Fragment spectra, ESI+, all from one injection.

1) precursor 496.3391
DOMINANT (over 50%): m/z 496.3383 [C24H51NO7P+ (precursor)] / 184.0732 [C5H15NO4P+] / 104.1076 [C5H14NO+]
TRACE (up to 5%): m/z 491.2354 / 491.2067 / 478.3282 [C24H49NO6P+ loss of H2O] / 459.9831 / 435.3685 / 386.7202 / 384.3958 / 361.0092 / 268.8586 / 258.1093 / 249.1318 / 234.2731 / 177.1177 / 164.0208 / 158.9983 / 128.0623
Call: Lipid: LPC 16:0 (C24H50NO7P, [M+H]+).

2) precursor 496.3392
DOMINANT (over 50%): m/z 496.3383 [C24H51NO7P+ (precursor)] / 184.0732 [C5H15NO4P+] / 104.1076 [C5H14NO+]
MAJOR (20 to 50%): m/z 478.3279 [C24H49NO6P+ loss of H2O]
MINOR (5 to 20%): m/z 454.0883 / 352.7361 / 340.3253 / 279.3111 / 218.0118 / 198.9082 / 197.7630 / 162.8835 / 136.9652
TRACE (up to 5%): m/z 433.7985 / 315.2827 / 275.0250 / 203.8563 / 202.8947 / 187.8203 / 159.9400 / 155.8158 / 148.1886 / 137.8808 / 114.1190 / 108.9340
Call: Level 3: LPC 16:0 | C24H50NO7P | [M+H]+.

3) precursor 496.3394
DOMINANT (over 50%): m/z 184.0733 [C5H15NO4P+] / 104.1077 [C5H14NO+]
MAJOR (20 to 50%): m/z 496.3387 [C24H51NO7P+ (precursor)]
MINOR (5 to 20%): m/z 478.3283 [C24H49NO6P+ loss of H2O]
TRACE (up to 5%): m/z 258.1095 / 125.0004
Call: lysophosphatidylcholine; LPC 16:0; C24H50NO7P; [M+H]+.

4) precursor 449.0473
DOMINANT (over 50%): m/z 449.0469 [C21H14NaO10+ (precursor)]
MAJOR (20 to 50%): m/z 313.0311 [C14H10NaO7+] / 295.0207 [C14H8NaO6+] / 159.0054 [C7H4NaO3+]
MINOR (5 to 20%): m/z 312.0233 [C14H9NaO7+•] / 177.0159 [C7H6NaO4+] / 176.0081 [C7H5NaO4+•]
TRACE (up to 5%): m/z 427.4378 / 370.7149 / 353.6523 / 336.7280 / 314.0345 / 312.9932 / 312.0194 / 237.1158 / 235.1412 / 230.8279 / 195.8676 / 162.1490 / 159.0965 / 153.8706
Call: Ion C21H14NaO10+, likely [M+Na]+ of C21H14O10; structure open. (p = 0.96).

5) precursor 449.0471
DOMINANT (over 50%): m/z 449.0469 [C21H14NaO10+ (precursor)] / 313.0311 [C14H10NaO7+] / 159.0054 [C7H4NaO3+]
MINOR (5 to 20%): m/z 312.0236 / 295.0206 [C14H8NaO6+] / 177.0158 [C7H6NaO4+] / 176.0080 [C7H5NaO4+•]
Call: Ion C21H14NaO10+, likely [M+Na]+ of C21H14O10; structure open. Likely class: Depsides and depsidones. (p = 0.98).

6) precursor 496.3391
DOMINANT (over 50%): m/z 496.3386 [C24H51NO7P+ (precursor)] / 184.0733 [C5H15NO4P+] / 104.1077 [C5H14NO+]
TRACE (up to 5%): m/z 491.2275 / 478.3274 / 472.2818 / 445.4835 / 409.4686 / 404.3689 / 397.1341 / 391.8541 / 372.4453 / 364.4053 / 313.2730 / 252.7616 / 248.0585 / 195.1331 / 131.8396 / 125.0003 / 124.8307 / 114.9391
Call: Fragments are those of a lysophosphatidylcholine. Mass fits LPC 16:0, C24H50NO7P, as [M+H]+.

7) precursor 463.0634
DOMINANT (over 50%): m/z 463.0627 [C22H16NaO10+ (precursor)]
MAJOR (20 to 50%): m/z 327.0468 [C15H12NaO7+] / 313.0314 [C14H10NaO7+] / 173.0210 [C8H6NaO3+] / 159.0055 [C7H4NaO3+]
MINOR (5 to 20%): m/z 312.0234 [C14H9NaO7+•] / 309.0365 [C15H10NaO6+] / 295.0208 [C14H8NaO6+] / 191.0315 [C8H8NaO4+]
TRACE (up to 5%): m/z 457.2606 / 453.2295 / 434.1226 / 413.3729 / 357.3914 / 348.6590 / 329.0251 / 326.0391 / 311.8127 / 304.1246 / 263.0802 / 227.1356 / 177.0159 [C7H6NaO4+] / 176.9638 / 176.0080 / 169.8097 / 164.8990 / 157.0736 / 156.0314 / 155.1214 / 125.1657 / 116.8552 / 106.9181 / 105.9023
Call: Ion C22H16NaO10+, likely [M+Na]+ of C22H16O10; structure open. Likely class: Depsides and depsidones. (p = 0.96).

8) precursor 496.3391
DOMINANT (over 50%): m/z 184.0733 [C5H15NO4P+] / 104.1077 [C5H14NO+]
MAJOR (20 to 50%): m/z 496.3382 [C24H51NO7P+ (precursor)]
MINOR (5 to 20%): m/z 478.3279 [C24H49NO6P+ loss of H2O]
TRACE (up to 5%): m/z 361.0091 / 313.2728 / 185.0766 / 169.9858
Call: LPC 16:0, C24H50NO7P, [M+H]+; lysophosphatidylcholine by its class-specific fragments. Branching and the place of the chain on the backbone are not determined.

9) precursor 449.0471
DOMINANT (over 50%): m/z 449.0467 [C21H14NaO10+ (precursor)] / 313.0310 [C14H10NaO7+] / 159.0054 [C7H4NaO3+]
MINOR (5 to 20%): m/z 312.0230 / 295.0205 [C14H8NaO6+] / 177.0159 [C7H6NaO4+] / 176.0080 [C7H5NaO4+•]
TRACE (up to 5%): m/z 314.0341 / 177.0114
Call: Ion C21H14NaO10+, likely [M+Na]+ of C21H14O10; structure open. (p = 0.96).

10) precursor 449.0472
DOMINANT (over 50%): m/z 449.0472 [C21H14NaO10+ (precursor)] / 313.0313 [C14H10NaO7+] / 159.0055 [C7H4NaO3+]
MAJOR (20 to 50%): m/z 295.0208 [C14H8NaO6+]
MINOR (5 to 20%): m/z 312.0237 [C14H9NaO7+•] / 177.0159 [C7H6NaO4+] / 176.0081 [C7H5NaO4+•]
TRACE (up to 5%): m/z 312.9922 / 174.8523
Call: Ion C21H14NaO10+, likely [M+Na]+ of C21H14O10; structure open. Likely class: Depsides and depsidones. (p = 0.97).

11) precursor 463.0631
DOMINANT (over 50%): m/z 463.0625 [C22H16NaO10+ (precursor)] / 327.0466 [C15H12NaO7+] / 159.0054 [C7H4NaO3+]
MAJOR (20 to 50%): m/z 313.0312 [C14H10NaO7+] / 173.0209 [C8H6NaO3+]
MINOR (5 to 20%): m/z 327.9972 / 312.0231 / 295.0205 [C14H8NaO6+] / 236.1414 / 191.0315 [C8H8NaO4+] / 177.0159 [C7H6NaO4+] / 176.0081
TRACE (up to 5%): m/z 434.5299 / 418.7131 / 401.1181 / 398.4211 / 396.1897 / 395.9888 / 384.6582 / 382.8394 / 375.7812 / 328.8037 / 310.9085 / 309.0361 [C15H10NaO6+] / 293.7462 / 290.9638 / 240.9575 / 233.0959 [C17H13O+] / 215.9850 / 190.9531 / 181.2155 / 152.9342 / 142.9581 [C2NaO6+] / 140.9675 [CHO8+] / 134.0973 / 130.8694
Call: Ion C22H16NaO10+, likely [M+Na]+ of C22H16O10; structure open. (p = 0.93).

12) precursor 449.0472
DOMINANT (over 50%): m/z 449.0468 [C21H14NaO10+ (precursor)] / 159.0054 [C7H4NaO3+]
MAJOR (20 to 50%): m/z 313.0311 [C14H10NaO7+] / 295.0207 [C14H8NaO6+]
MINOR (5 to 20%): m/z 312.0232 [C14H9NaO7+•] / 177.0158 [C7H6NaO4+] / 176.0080 [C7H5NaO4+•]
TRACE (up to 5%): m/z 160.0088
Call: Ion C21H14NaO10+, likely [M+Na]+ of C21H14O10; structure open. (p = 0.98).

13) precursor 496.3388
DOMINANT (over 50%): m/z 496.3385 [C24H51NO7P+ (precursor)] / 184.0733 [C5H15NO4P+] / 104.1076 [C5H14NO+]
TRACE (up to 5%): m/z 491.2729 / 487.4310 / 478.3284 [C24H49NO6P+ loss of H2O] / 423.6557 / 392.6610 / 360.0597 / 334.8380 / 324.8549 / 301.8937 / 272.0056 / 250.1793 / 238.7566 / 235.1326 / 234.9967 / 232.7307 / 228.1759 / 199.0030 / 190.2003 / 185.7980 / 175.9302 / 166.0652 / 139.0351 / 137.0202 / 136.9035 / 111.1070 / 105.1110
Call: lysophosphatidylcholine; LPC 16:0; C24H50NO7P; [M+H]+.

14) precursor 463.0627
DOMINANT (over 50%): m/z 463.0623 [C22H16NaO10+ (precursor)]
MAJOR (20 to 50%): m/z 327.0468 [C15H12NaO7+] / 173.0208 [C8H6NaO3+] / 159.0054 [C7H4NaO3+]
MINOR (5 to 20%): m/z 313.0308 / 191.0314 [C8H8NaO4+]
TRACE (up to 5%): m/z 441.6783 / 410.8702 / 397.4081 / 371.0807 / 357.7288 / 352.9804 / 338.1047 / 331.8590 / 326.0391 [C15H11NaO7+•] / 315.0446 / 309.0360 [C15H10NaO6+] / 295.0206 [C14H8NaO6+] / 284.1140 / 272.2496 / 252.8593 / 222.7409 / 200.8803 / 195.9029 / 191.0266 / 164.1020 / 150.0743 / 137.1111
Call: Ion C22H16NaO10+, likely [M+Na]+ of C22H16O10; structure open. (p = 0.94).

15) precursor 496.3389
DOMINANT (over 50%): m/z 496.3386 [C24H51NO7P+ (precursor)] / 184.0734 [C5H15NO4P+]
MAJOR (20 to 50%): m/z 322.3098 [C21H40NO+] / 104.1076 [C5H14NO+]
MINOR (5 to 20%): m/z 436.3777
TRACE (up to 5%): m/z 478.3285 [C24H49NO6P+ loss of H2O] / 452.0323 / 446.3018 / 405.8227 / 386.7223 / 350.1085 / 347.0960 / 323.3132 / 316.6924 / 307.3085 / 302.1288 / 290.9355 / 273.8568 / 238.8891 / 234.9636 / 232.8907 / 228.8093 / 215.9394 / 194.7973 / 194.0526 / 179.2154 / 177.0797 / 150.1652 / 133.9054 / 121.9283 / 115.0501 / 112.9032 / 103.9497 / 102.8875 / 102.0572 / 101.9543
Call: [M+H]+ of LPC 16:0, C24H50NO7P (rule-based lipid annotation). Branching and the place of the chain on the backbone are not determined.

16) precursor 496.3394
DOMINANT (over 50%): m/z 496.3387 [C24H51NO7P+ (precursor)] / 184.0733 [C5H15NO4P+] / 104.1076 [C5H14NO+]
MINOR (5 to 20%): m/z 478.3277
TRACE (up to 5%): m/z 482.1616 / 473.4417 / 469.0953 / 439.5114 / 396.2243 / 343.0583 / 328.3149 / 322.0292 / 281.2426 / 269.1552 / 188.8410 / 176.8756 / 155.8569 / 147.9740 / 140.1744 / 135.0635 / 124.1624 / 114.8896 / 104.0221
Call: lysophosphatidylcholine; LPC 16:0; C24H50NO7P; [M+H]+.

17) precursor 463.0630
DOMINANT (over 50%): m/z 463.0627 [C22H16NaO10+ (precursor)] / 173.0210 [C8H6NaO3+] / 159.0055 [C7H4NaO3+]
MAJOR (20 to 50%): m/z 327.0469 [C15H12NaO7+] / 313.0311 [C14H10NaO7+]
MINOR (5 to 20%): m/z 316.2555 / 306.0532 / 304.6771 / 295.0208 [C14H8NaO6+] / 284.0440 / 273.7289 / 191.0317 [C8H8NaO4+] / 177.0161 [C7H6NaO4+] / 176.0081 [C7H5NaO4+•] / 175.1605 / 147.1444
TRACE (up to 5%): m/z 285.3216 / 213.8407 / 198.0015 / 164.8380 / 151.0096 / 132.9227 / 124.8416 / 120.9064 / 110.9770 / 107.8951
Call: Ion C22H16NaO10+, likely [M+Na]+ of C22H16O10; structure open. (p = 0.95).

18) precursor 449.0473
DOMINANT (over 50%): m/z 449.0470 [C21H14NaO10+ (precursor)] / 313.0313 [C14H10NaO7+] / 159.0055 [C7H4NaO3+]
MINOR (5 to 20%): m/z 312.0236 / 295.0207 [C14H8NaO6+] / 177.0159 [C7H6NaO4+] / 176.0080 [C7H5NaO4+•]
TRACE (up to 5%): m/z 273.0392 / 266.0255 / 160.0088 / 155.0772
Call: Ion C21H14NaO10+, likely [M+Na]+ of C21H14O10; structure open. Likely class: Depsides and depsidones. (p = 0.96).

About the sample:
Source: Bathymodiolus puteoserpentis
Study design: On-tissue MALDI imaging MS/MS of cryosections from the deep-sea mussel Bathymodiolus puteoserpentis and its intracellular symbiotic bacteria. The assay supports annotation of host and symbiont metabolites within the metaFISH spatial metabolomics pipeline. No treatment groups are compared.
Method: AP-MALDI imaging, DHB matrix, positive mode
Dataset: MetaboLights MTBLS805 - GNPS Spatial metabolomics of in situ, host-microbe interactions (On-tissue MALDI imaging MS/MS assay)
Keywords: GNPS Metabolomics MetaboLights
